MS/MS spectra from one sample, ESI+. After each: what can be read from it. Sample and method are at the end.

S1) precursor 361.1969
84.0815 = 24 = C5H10N+
86.0971 = 20 = C5H12N+
116.0711 = 21 = C5H10NO2+
164.1073 = 42 = C10H14NO+
200.1284 = 99 = C10H18NO3+
232.1700 = 50 = C15H22NO+
307.1656 = 100 = C16H23N2O4+ (3 H2O lost)
325.1761 = 61 = C16H25N2O5+ (2 H2O lost)
343.1874 = 24 = C16H27N2O6+ (H2O lost)
361.1933 = 21
C16H29N2O7+; most likely C16H28N2O7 as [M+H]+. No structure assigned. RT = 2.4 min

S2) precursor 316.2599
84.0814 = 3
86.0971 = 7 = C5H12N+
116.0711 = 19 = C5H10NO2+
173.1288 = 12 = C8H17N2O2+
189.1125 = 4
210.1492 = 5
228.1597 = 100 = C12H22NO3+ (C4H12N2 lost)
245.1863 = 16 = C12H25N2O3+ (C4H9N lost)
299.2333 = 40 = C16H31N2O3+ (NH3 lost)
316.2597 = 62 = precursor
C16H34N3O3+; most likely C16H33N3O3 as [M+H]+. No structure assigned. RT = 2.4 min.
Chance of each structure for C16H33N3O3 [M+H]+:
NCCCCNCCCNC(=O)CCCCCCCC(=O)O (in silico), p=9%
NCCCNCCCCNC(=O)CCCCCCCC(=O)O (in silico), p=7%
other, p=84%

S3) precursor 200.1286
98.0607 = 4
109.1017 = 13 = C8H13+ (C2H5NO3 lost)
112.0762 = 4 = C6H10NO+ (C4H8O2 lost)
137.0964 = 4 = C9H13O+ (CH5NO2 lost)
154.0868 = 17 = C8H12NO2+ (C2H6O lost)
154.1229 = 100 = C9H16NO+ (CH2O2 lost)
172.1335 = 41 = C9H18NO2+ (CO lost)
182.0813 = 5
182.1177 = 5 = C10H16NO2+ (H2O lost)
200.1283 = 19 = precursor
The ion is C10H18NO3+. RT = 2.5 min

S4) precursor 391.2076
116.0711 = 25 = C5H10NO2+
149.0237 = 49 = C8H5O3+
164.1074 = 21 = C10H14NO+
212.1285 = 15 = C11H18NO3+
229.1550 = 14 = C11H21N2O3+
230.1391 = 60 = C11H20NO4+
307.1657 = 100 = C16H23N2O4+ (CH8O4 lost)
355.1870 = 94 = C17H27N2O6+ (2 H2O lost)
373.1971 = 21 = C17H29N2O7+ (H2O lost)
391.2034 = 19
C17H31N2O8+; most likely C17H30N2O8 as [M+H]+. No structure assigned. Likely class: Carboxylic acids and derivatives. RT = 2.5 min.
Chance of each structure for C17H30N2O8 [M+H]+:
CC(C)CC(NCC(=O)C(O)C(O)C(O)CO)C(=O)N1CCCC1C(=O)O (in silico), p=15%
other, p=85%

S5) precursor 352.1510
84.0451 = 12 = C4H6NO+
120.0812 = 100 = C8H10N+
130.0502 = 15 = C5H8NO3+
136.0760 = 11 = C8H10NO+
143.1181 = 29 = C7H15N2O+
166.0865 = 88 = C9H12NO2+
177.1026 = 48 = C10H13N2O+
187.0717 = 19 = C7H11N2O4+
223.1081 = 60 = C11H15N2O3+
255.1317 = 16
C16H22N3O6+; most likely C16H21N3O6 as [M+H]+. No structure assigned. RT = 2.5 min.
Chance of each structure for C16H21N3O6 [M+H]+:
Gly-Glu-Phe, NCC(=O)NC(CCC(=O)O)C(=O)NC(Cc1ccccc1)C(=O)O, p=10%
Glu-Gly-Phe, NC(CCC(=O)O)C(=O)NCC(=O)NC(Cc1ccccc1)C(=O)O, p=7%
other, p=83%

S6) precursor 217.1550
84.0451 = 29 = C4H6NO+
88.1128 = 100 = C5H14N+
102.0556 = 1
116.0711 = 1
130.0502 = 18 = C5H8NO3+ (C5H13N lost)
157.0761 = 1
171.1494 = 20 = C9H19N2O+ (CH2O2 lost)
199.1435 = 1
200.1284 = 90 = C10H18NO3+ (NH3 lost)
217.1547 = 23 = precursor
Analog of Theanine (CCNC(=O)CCC(N)C(=O)O); mass difference +42.0470, +C3H6. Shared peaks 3, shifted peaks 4. Formula C10H20N2O3, [M+H]+. The link is tentative. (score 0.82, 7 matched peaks). RT = 2.6 min

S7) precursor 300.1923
84.0815 = 2
86.0971 = 36 = C5H12N+
116.0711 = 100 = C5H10NO2+
141.1023 = 2
156.1385 = 1
157.1337 = 49 = C8H17N2O+
169.0973 = 2
185.1288 = 12 = C9H17N2O2+
187.1081 = 1
300.1935 = 4 = precursor
C14H26N3O4+; most likely C14H25N3O4 as [M+H]+. No structure assigned. Likely class: Carboxylic acids and derivatives. RT = 2.6 min.
Chance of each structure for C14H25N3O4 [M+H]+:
Ala-Ile-Pro, CCC(C)C(NC(=O)C(C)N)C(=O)N1CCCC1C(=O)O, p=11%
Ala-Leu-Pro, CC(C)CC(NC(=O)C(C)N)C(=O)N1CCCC1C(=O)O, p=9%
other, p=80%

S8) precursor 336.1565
102.0556 = 11 = C4H8NO2+
230.1294 = 7 = C13H16N3O+
246.1241 = 21 = C13H16N3O2+ (C3H6O3 lost)
258.1241 = 48 = C14H16N3O2+ (C2H6O3 lost)
272.1395 = 9 = C15H18N3O2+ (CH2O2 + H2O lost)
276.1346 = 100 = C14H18N3O3+ (C2H4O2 lost)
282.1241 = 8 = C16H16N3O2+ (3 H2O lost)
300.1345 = 24 = C16H18N3O3+ (2 H2O lost)
318.1453 = 32 = C16H20N3O4+ (H2O lost)
336.1556 = 28 = precursor
C16H22N3O5+; most likely C16H21N3O5 as [M+H]+. No structure assigned. RT = 2.6 min

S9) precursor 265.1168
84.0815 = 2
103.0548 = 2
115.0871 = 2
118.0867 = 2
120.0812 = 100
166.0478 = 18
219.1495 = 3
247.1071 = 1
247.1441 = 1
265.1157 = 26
No annotation. RT = 2.6 min

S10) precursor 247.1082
102.0555 = 11 = C4H8NO2+
144.0810 = 20 = C10H10N+
156.0811 = 100 = C11H10N+ (C2H5NO3 lost)
170.0603 = 12 = C11H8NO+ (C2H7NO2 lost)
174.0916 = 20 = C11H12NO+ (C2H3NO2 lost)
184.0760 = 13 = C12H10NO+ (CH5NO2 lost)
188.0708 = 16 = C11H10NO2+ (C2H5NO lost)
229.0974 = 20 = C13H13N2O2+ (H2O lost)
230.0815 = 30 = C13H12NO3+ (NH3 lost)
247.1085 = 28 = precursor
C13H15N2O3+; most likely C13H14N2O3 as [M+H]+. No structure assigned. RT = 2.6 min.
Chance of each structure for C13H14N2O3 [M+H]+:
O=C(O)C1Cc2c([nH]c3ccccc23)C(CO)N1, p=43%
2-amino-5-(1H-indol-3-yl)-4-oxopentanoic acid, NC(CC(=O)Cc1c[nH]c2ccccc12)C(=O)O, p=4%
other, p=53%

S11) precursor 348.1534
84.0815 = 19 = C5H10N+
86.0972 = 3 = C5H12N+
138.0531 = 3 = C5H9NNaO2+
154.0478 = 12 = C5H9NNaO3+
233.0900 = 3 = C10H14N2NaO3+
251.1006 = 69 = C10H16N2NaO4+ (C5H7NO lost)
251.1368 = 3
284.1400 = 3
302.1502 = 10
348.1537 = 100 = precursor
C15H23N3NaO5+; most likely C15H23N3O5 as [M+Na]+. No structure assigned. RT = 2.6 min.
Chance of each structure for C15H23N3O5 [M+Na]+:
O=C(O)C1CCCN1C(=O)C1CCCN1C(=O)C1CC(O)CN1, p=20%
CC(=O)NC(C)C(=O)N1CCCC1C(=O)N1CCCC1C(=O)O (in silico), p=9%
other, p=71%

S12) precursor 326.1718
110.0718 = 15 = C5H8N3+
116.0711 = 15 = C5H10NO2+
156.0770 = 14 = C6H10N3O2+
183.1132 = 14 = C9H15N2O2+
183.1494 = 23 = C10H19N2O+
211.1083 = 23 = C10H15N2O3+
211.1442 = 26 = C11H19N2O2+
213.1237 = 69 = C10H17N2O3+
309.1450 = 35 = C15H21N2O5+ (NH3 lost)
326.1721 = 100 = precursor
C15H24N3O5+; most likely C15H23N3O5 as [M+H]+. No structure assigned. RT = 2.6 min

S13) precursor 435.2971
84.0815 = 5 = C5H10N+
112.1126 = 11 = C7H14N+
129.1390 = 9 = C7H17N2+
171.1495 = 5 = C9H19N2O+
191.0706 = 64 = C11H11O3+
248.1285 = 13 = C14H18NO3+
256.2023 = 7 = C13H26N3O2+
271.2133 = 12 = C13H27N4O2+
319.2018 = 5 = C18H27N2O3+
435.2975 = 100 = precursor
Ion C23H39N4O4+; neutral C23H38N4O4, RDBE 7; structure open. RT = 2.6 min

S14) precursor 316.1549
86.0971 = 2 = C5H12N+
101.0602 = 8 = C5H9O2+
116.0710 = 7 = C5H10NO2+
173.1287 = 4
185.0836 = 7 = C12H11NO+•
216.1024 = 29 = C13H14NO2+
216.1229 = 3 = C10H18NO4+
284.1284 = 2 = C17H18NO3+ (CH4O lost)
285.1361 = 11 = C17H19NO3+•
316.1547 = 100 = precursor
The ion is C18H22NO4+. RT = 2.6 min

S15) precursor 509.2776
84.0815 = 10 = C5H10N+
112.1126 = 34 = C7H14N+
129.1390 = 41 = C7H17N2+
170.0604 = 8 = C11H8NO+
214.0863 = 4 = C13H12NO2+
307.0604 = 8 = C18H11O5+
364.1185 = 35 = C21H18NO5+
435.1920 = 16 = C25H27N2O5+ (C3H10N2 lost)
492.2500 = 9 = C28H34N3O5+ (NH3 lost)
509.2776 = 100 = precursor
C28H37N4O5+; most likely C28H36N4O5 as [M+H]+. No structure assigned. RT = 2.7 min

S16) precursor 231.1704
86.0971 = 100 = C5H12N+
100.0763 = 21 = C5H10NO+
101.0603 = 20 = C5H9O2+
114.0918 = 11 = C6H12NO+
118.0867 = 79 = C5H12NO2+
128.1074 = 9 = C7H14NO+
196.1336 = 24 = C11H18NO2+ (H2O + NH3 lost)
213.1600 = 9 = C11H21N2O2+ (H2O lost)
214.1441 = 41 = C11H20NO3+ (NH3 lost)
231.1705 = 58 = precursor
C11H23N2O3+; most likely C11H22N2O3 as [M+H]+. No structure assigned. Likely class: Carboxylic acids and derivatives. RT = 2.7 min

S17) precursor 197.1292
84.0815 = 28 = C5H10N+
98.0606 = 4
130.0866 = 14 = C6H12NO2+ (C4H5N lost)
134.0967 = 100 = C9H12N+ (CH5NO2 lost)
151.0865 = 2
151.1230 = 2
161.1077 = 5 = C10H13N2+ (2 H2O lost)
169.1339 = 2
179.1184 = 10 = C10H15N2O+ (H2O lost)
197.1280 = 44 = precursor
The ion is C10H17N2O2+. Likely class: Carboxylic acids and derivatives. Possibly formed in the source. RT = 2.7 min

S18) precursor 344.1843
84.0815 = 19 = C5H10N+
86.0972 = 39 = C5H12N+
116.0711 = 100 = C5H10NO2+
139.1232 = 36 = C8H15N2+
185.0924 = 93 = C8H13N2O3+
201.1239 = 27 = C9H17N2O3+
213.0873 = 63 = C9H13N2O4+
229.1189 = 21 = C10H17N2O4+
229.1550 = 20 = C11H21N2O3+
344.1838 = 35 = precursor
C15H26N3O6+; most likely C15H25N3O6 as [M+H]+. No structure assigned. RT = 2.7 min

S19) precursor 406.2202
100.0763 = 75 = C5H10NO+
132.1022 = 29 = C6H14NO2+
158.1177 = 13 = C8H16NO2+
169.1337 = 9 = C9H17N2O+
213.1599 = 9 = C11H21N2O2+
215.1393 = 16 = C10H19N2O3+
229.1185 = 10 = C10H17N2O4+
247.1291 = 29 = C10H19N2O5+
259.1655 = 100 = C12H23N2O4+
406.2197 = 22 = precursor
C17H32N3O8+; most likely C17H31N3O8 as [M+H]+. No structure assigned. RT = 2.7 min

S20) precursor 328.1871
110.0718 = 32 = C5H8N3+
116.0711 = 40 = C5H10NO2+
128.1073 = 16 = C7H14NO+
156.0770 = 14 = C6H10N3O2+
173.0924 = 12 = C7H13N2O3+
185.1287 = 57 = C9H17N2O2+
213.1237 = 40 = C10H17N2O3+
241.1549 = 44 = C12H21N2O3+ (C3H5NO2 lost)
282.1815 = 25 = C14H24N3O3+ (CH2O2 lost)
328.1875 = 100 = precursor
Best ion formula, uncertain: C15H26N3O5+. RT = 2.7 min

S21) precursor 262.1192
85.0403 = 12 = C3H5N2O+
130.0654 = 18 = C9H8N+
132.0810 = 32 = C9H10N+
146.0602 = 17 = C9H8NO+
187.0868 = 9 = C11H11N2O+ (C2H5NO2 lost)
188.0708 = 100 = C11H10NO2+ (C2H6N2O lost)
205.0974 = 30 = C11H13N2O2+ (C2H3NO lost)
216.1134 = 26 = C12H14N3O+ (CH2O2 lost)
244.1083 = 11 = C13H14N3O2+ (H2O lost)
262.1187 = 15 = precursor
The ion is C13H16N3O3+. Likely class: Carboxylic acids and derivatives. RT = 2.7 min

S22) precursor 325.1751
84.0815 = 3 = C5H10N+
101.0604 = 2 = C5H9O2+
139.0979 = 2
179.1182 = 8 = C10H15N2O+
195.1131 = 3 = C10H15N2O2+
225.1237 = 5 = C11H17N2O3+
279.1706 = 30 = C15H23N2O3+ (CH2O2 lost)
307.1655 = 3 = C16H23N2O4+ (H2O lost)
308.1497 = 4 = C16H22NO5+ (NH3 lost)
325.1762 = 100 = precursor
The ion is C16H25N2O5+. RT = 2.8 min

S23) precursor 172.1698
84.0815 = 10 = C5H10N+ (C5H12O lost)
85.0655 = 4 = C5H9O+ (C5H13N lost)
88.1128 = 5 = C5H14N+ (C5H8O lost)
98.0970 = 18 = C6H12N+ (C4H10O lost)
102.0919 = 9 = C5H12NO+ (C5H10 lost)
112.1126 = 7 = C7H14N+ (C3H8O lost)
126.0917 = 11
148.0396 = 4
154.1593 = 41 = C10H20N+ (H2O lost)
172.1698 = 100 = precursor
C10H22NO+; most likely C10H21NO as [M+H]+. No structure assigned. RT = 2.8 min

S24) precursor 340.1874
86.0971 = 6 = C5H12N+
119.0608 = 21 = C7H7N2+
121.0765 = 39 = C7H9N2+
132.1022 = 5 = C6H14NO2+
147.0556 = 100 = C8H7N2O+
181.0976 = 5 = C9H13N2O2+
278.1504 = 11 = C14H20N3O3+ (C2H6O2 lost)
294.1815 = 5 = C15H24N3O3+ (CH2O2 lost)
322.1766 = 62 = C16H24N3O4+ (H2O lost)
340.1877 = 68 = precursor
C16H26N3O5+; most likely C16H25N3O5 as [M+H]+. No structure assigned. Likely class: Carboxylic acids and derivatives. RT = 2.8 min

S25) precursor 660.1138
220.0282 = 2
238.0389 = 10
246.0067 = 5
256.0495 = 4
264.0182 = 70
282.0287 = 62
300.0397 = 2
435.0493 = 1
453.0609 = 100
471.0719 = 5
No confident match or formula. RT = 2.8 min

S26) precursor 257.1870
84.0815 = 13 = C5H10N+
86.0971 = 3
98.0970 = 28 = C6H12N+
100.0762 = 4
116.0712 = 2
129.1026 = 2
140.1436 = 100 = C9H18N+
179.1544 = 4
239.1756 = 4 = C13H23N2O2+ (H2O lost)
257.1862 = 100 = precursor
C13H25N2O3+; most likely C13H24N2O3 as [M+H]+. No structure assigned. RT = 2.8 min

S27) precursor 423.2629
86.0971 = 40 = C5H12N+
116.0711 = 17 = C5H10NO2+
126.0554 = 18 = C6H8NO2+
164.0707 = 17 = C9H10NO2+
183.1495 = 56 = C10H19N2O+
211.1443 = 47 = C11H19N2O2+
213.1237 = 100 = C10H17N2O3+
264.0539 = 19
310.1765 = 50 = C15H24N3O4+
423.2646 = 38 = precursor
C21H35N4O5+; most likely C21H34N4O5 as [M+H]+. No structure assigned. Likely class: Polypeptides. RT = 2.9 min.
Chance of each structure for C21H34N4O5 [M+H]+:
CC(C)CC(N)C(=O)N1CCCC1C(=O)N1CCCC1C(=O)N1CCCC1C(=O)O (in silico), p=12%
CCC(C)C(N)C(=O)N1CCCC1C(=O)N1CCCC1C(=O)N1CCCC1C(=O)O (in silico), p=9%
other, p=79%

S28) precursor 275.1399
86.0971 = 15
116.0711 = 19
118.0656 = 7 = C8H8N+
132.0811 = 25 = C9H10N+
132.1021 = 8
144.0658 = 10 = C6H10NO3+
144.0811 = 11 = C10H10N+
146.0603 = 53 = C9H8NO+
188.0709 = 100 = C11H10NO2+ (C4H9NO lost)
229.1343 = 9 = C14H17N2O+ (CH2O2 lost)
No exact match. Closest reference: a known compound, CC(O)CNC(Cc1c[nH]c2ccccc12)C(=O)O ([M+H]+ 263.1390), shifted by +12.0000 (+C). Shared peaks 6, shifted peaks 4. Formula C15H18N2O3, [M+H]+. The link is tentative. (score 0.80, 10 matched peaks). RT = 2.9 min

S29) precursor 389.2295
82.0658 = 11 = C5H8N+
84.0815 = 100 = C5H10N+
98.0970 = 22 = C6H12N+
128.0709 = 81 = C6H10NO2+
130.0865 = 54 = C6H12NO2+
142.0865 = 30 = C7H12NO2+
147.1130 = 8 = C6H15N2O2+
203.1029 = 65 = C8H15N2O4+
343.2231 = 8 = C17H31N2O5+ (CH2O2 lost)
389.2287 = 65 = precursor
C18H33N2O7+; most likely C18H32N2O7 as [M+H]+. No structure assigned. Likely class: Carboxylic acids and derivatives. RT = 2.9 min

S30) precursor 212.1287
124.0396 = 14 = C6H6NO2+ (C5H12O lost)
126.0552 = 3
164.0706 = 1
166.0865 = 1
194.1178 = 100 = C11H16NO2+ (H2O lost)
212.1284 = 15 = precursor
The ion is C11H18NO3+. RT = 3.0 min

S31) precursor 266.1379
107.0497 = 11 = C7H7O+
134.0603 = 13 = C8H8NO+
152.0708 = 8 = C8H10NO2+
196.0608 = 19 = C9H10NO4+ (C5H10 lost)
202.1229 = 16 = C13H16NO+ (CH2O2 + H2O lost)
220.1335 = 100 = C13H18NO2+ (CH2O2 lost)
222.0592 = 10
248.0746 = 26
248.1283 = 8 = C14H18NO3+ (H2O lost)
266.1387 = 98 = precursor
The ion is C14H20NO4+. RT = 3.0 min

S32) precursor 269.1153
84.0815 = 15 = C5H10N+
130.0865 = 5 = C6H12NO2+
134.0967 = 64 = C9H12N+
161.1076 = 40 = C10H13N2+
178.0865 = 87 = C10H12NO2+ (C2H5NO3 lost)
197.1288 = 12 = C10H17N2O2+ (C2O3 lost)
205.0975 = 100 = C11H13N2O2+ (CH2O2 + H2O lost)
207.0992 = 5
223.1080 = 13 = C11H15N2O3+ (CH2O2 lost)
251.1398 = 8
C12H17N2O5+; most likely C12H16N2O5 as [M+H]+. No structure assigned. Likely class: Carboxylic acids and derivatives. RT = 3.0 min.
Chance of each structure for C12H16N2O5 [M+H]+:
NC(CCCCn1c(C=O)ccc1C(=O)O)C(=O)O (in silico), p=18%
other, p=82%

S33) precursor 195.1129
76.0401 = 17 = C2H6NO2+
88.1127 = 8
91.0549 = 14 = C7H7+
92.0582 = 24
108.0449 = 10 = C6H6NO+ (C4H9NO lost)
135.0919 = 12 = C8H11N2+ (C2H4O2 lost)
147.0919 = 16 = C9H11N2+ (CH4O2 lost)
149.1075 = 22 = C9H13N2+ (CH2O2 lost)
177.1026 = 21 = C10H13N2O+ (H2O lost)
195.1123 = 100 = precursor
The ion is C10H15N2O2+. RT = 3.0 min

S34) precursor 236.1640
83.0499 = 4 = C5H7O+
84.0815 = 1
93.0577 = 1
101.0603 = 22 = C5H9O2+
105.0703 = 1
136.0763 = 3 = C8H10NO+
136.1124 = 58 = C9H14N+
218.0814 = 1
218.1023 = 2
236.1648 = 100 = precursor
The ion is C14H22NO2+. RT = 3.1 min

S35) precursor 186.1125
84.0451 = 9 = C4H6NO+
89.0604 = 5 = C4H9O2+ (C5H7NO lost)
98.0607 = 4 = C5H8NO+ (C4H8O2 lost)
98.0970 = 5 = C6H12N+ (C3H4O3 lost)
112.1126 = 24 = C7H14N+ (C2H2O3 lost)
126.0553 = 18 = C6H8NO2+ (C3H8O lost)
140.1072 = 100 = C8H14NO+ (CH2O2 lost)
144.0657 = 3
168.1021 = 5 = C9H14NO2+ (H2O lost)
186.1128 = 31 = precursor
The ion is C9H16NO3+. RT = 3.1 min

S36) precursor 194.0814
76.0400 = 6 = C2H6NO2+
80.0502 = 14 = C5H6N+
87.0447 = 65 = C4H7O2+
91.0548 = 11 = C7H7+
108.0448 = 54 = C6H6NO+ (C4H6O2 lost)
136.0759 = 47 = C8H10NO+ (C2H2O2 lost)
148.0758 = 12 = C9H10NO+ (CH2O2 lost)
164.0707 = 10 = C9H10NO2+ (CH2O lost)
166.0864 = 100 = C9H12NO2+ (CO lost)
194.0815 = 8 = precursor
C10H12NO3+; most likely C10H11NO3 as [M+H]+. No structure assigned. RT = 3.1 min.
Chance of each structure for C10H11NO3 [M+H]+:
Phenylacetylglycine, O=C(O)CNC(=O)Cc1ccccc1, p=27%
other, p=73%

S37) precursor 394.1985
86.0971 = 56 = C5H12N+
120.0812 = 58 = C8H10N+
189.1026 = 16 = C11H13N2O+
191.0817 = 10 = C10H11N2O2+
219.0770 = 10 = C11H11N2O3+
233.1652 = 33 = C14H21N2O+
261.1599 = 11 = C15H21N2O2+
281.1137 = 20 = C13H17N2O5+
350.1715 = 10 = C17H24N3O5+ (C2H4O lost)
394.1968 = 100 = precursor
C19H28N3O6+; most likely C19H27N3O6 as [M+H]+. No structure assigned. Likely class: Carboxylic acids and derivatives. RT = 3.1 min.
Chance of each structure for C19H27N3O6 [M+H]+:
Ile-Phe-Asp, CCC(C)C(N)C(=O)NC(Cc1ccccc1)C(=O)NC(CC(=O)O)C(=O)O, p=51%
Leu-Phe-Asp, CC(C)CC(N)C(=O)NC(Cc1ccccc1)C(=O)NC(CC(=O)O)C(=O)O, p=9%
other, p=40%

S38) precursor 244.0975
79.0549 = 4 = C6H7+
96.0450 = 53 = C5H6NO+
103.0548 = 36 = C8H7+
107.0497 = 19 = C7H7O+
131.0495 = 44 = C9H7O+
149.0599 = 7 = C9H9O2+ (C5H5NO lost)
184.1335 = 14
198.1122 = 6
226.1801 = 5
244.0970 = 100 = precursor
The ion is C14H14NO3+. RT = 3.2 min.
Chance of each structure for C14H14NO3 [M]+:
2-(3-hydroxypyridin-1-ium-1-yl)-3-phenylpropanoate, O=C(O)C(Cc1ccccc1)[n+]1cccc(O)c1, p=30%
other, p=70%

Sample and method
Source: Mus musculus
Instrument: Q Exactive
Study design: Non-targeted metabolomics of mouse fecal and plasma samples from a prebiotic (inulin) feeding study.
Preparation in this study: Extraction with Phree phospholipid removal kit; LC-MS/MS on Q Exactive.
Sample: treatment: inulin prebiotic; extract: Phree phospholipid removal kit; material: feces
Title: Plasma and Fecal Samples
Tags: metabolomics, plasma
